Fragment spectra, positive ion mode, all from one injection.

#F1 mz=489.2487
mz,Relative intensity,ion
70.0657,61,C4H8N+
86.0970,3,
116.0708,4,C5H10NO2+
120.0808,20,C8H10N+
136.0758,9,C8H10NO+
154.0738,10,
172.1121,4,
183.1507,4,
204.0220,3,
211.1433,4,
217.1337,12,C13H17N2O+
221.0909,13,
233.1286,4,C13H17N2O2+
245.1283,100,C14H17N2O2+
250.8022,3,
333.3730,3,
Composition C28H33N4O4+; not identified further. Class: Carboxylic acids and derivatives. Retention time: 2.5 min.

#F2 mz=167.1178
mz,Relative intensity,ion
56.9653,1,
70.0656,4,C4H8N+ loss of C5H7NO
79.0544,2,C6H7+ loss of C3H8N2O
83.0608,13,C4H7N2+ loss of C5H8O
84.9603,11,
93.0704,2,C7H9+ loss of C2H6N2O
97.0763,7,C5H9N2+ loss of C4H6O
102.9703,2,
107.0859,3,C8H11+ loss of CH4N2O
111.0555,4,C5H7N2O+ loss of C4H8
115.9696,2,
116.9666,1,
125.0708,2,C6H9N2O+ loss of C3H6
138.0787,32,C7H10N2O+•
139.0867,3,C7H11N2O+ loss of C2H4
139.1235,6,C8H15N2+ loss of CO
152.0942,7,C8H12N2O+•
167.1178,100,C9H15N2O+ precursor
Likely formula C9H14N2O ([M+H]+, ion C9H15N2O+). Retention time: 2.6 min.
Candidates for C9H14N2O [M+H]+, with the chance of each: CCC(C)c1nccnc1OC 0.25; CCC(C)c1cnc(C)c(O)n1 (in silico) 0.03; CCC(C)c1ncc(C)[nH]c1=O (in silico) 0.03; not listed 0.69

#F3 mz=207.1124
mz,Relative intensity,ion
149.9588,3,
161.1076,4,C10H13N2+ loss of CH2O2
165.1013,8,
189.1018,28,C11H13N2O+ loss of H2O
207.1129,100,C11H15N2O2+ precursor
Likely formula C11H14N2O2 ([M+H]+, ion C11H15N2O2+). Retention time: 2.6 min.
Candidates for C11H14N2O2 [M+H]+, with the chance of each: N-(3-acetamido-4-methylphenyl)acetamide, CC(=O)Nc1ccc(C)c(NC(C)=O)c1 0.38; O=C1CC(O)CCCN1c1ccccn1 (in silico) 0.05; CC(=O)Nc1cc(NC=O)c(C)cc1C (in silico) 0.04; not listed 0.53

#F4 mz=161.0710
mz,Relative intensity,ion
78.9502,3,
106.0654,26,C7H8N+ loss of C2HNO
114.9709,5,
132.0685,8,C8H8N2+•
133.0759,65,C8H9N2+ loss of CO
134.0606,1,
137.9868,10,
161.0709,100,C9H9N2O+ precursor
Likely formula C9H8N2O ([M+H]+, ion C9H9N2O+). Retention time: 2.7 min.
Candidates for C9H8N2O [M+H]+, with the chance of each: N-(1H-indol-3-yl)formamide, O=CNc1c[nH]c2ccccc12 0.20; 4-(1,3-oxazol-5-yl)aniline, Nc1ccc(-c2cnco2)cc1 0.04; not listed 0.76

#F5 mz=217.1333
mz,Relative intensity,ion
70.0657,93,C4H8N+
82.0657,4,C5H8N+
83.0495,2,
103.0544,3,
105.0701,11,C8H9+
106.0652,4,
111.0442,5,
120.0809,43,C8H10N+ loss of C5H7NO
131.0493,2,
148.0756,7,C9H10NO+ loss of C4H7N
155.0702,7,
170.0959,3,
172.1119,100,C12H14N+ loss of CH3NO
173.0805,4,
189.1384,4,C12H17N2+ loss of CO
217.1331,37,C13H17N2O+ precursor
Composition C13H17N2O+; not identified further. May be an in-source fragment. Retention time: 2.6 min.

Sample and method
Source: Bacillus subtilis
Acquired on: Q Exactive HF
Preparation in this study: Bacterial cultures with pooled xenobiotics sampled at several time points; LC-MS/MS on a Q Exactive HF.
Sample: time: time point 2; method: Q Exactive HF
Dataset: 20220524 ChemProp2 Xenobiotic Metabolism Experiment 2
Repository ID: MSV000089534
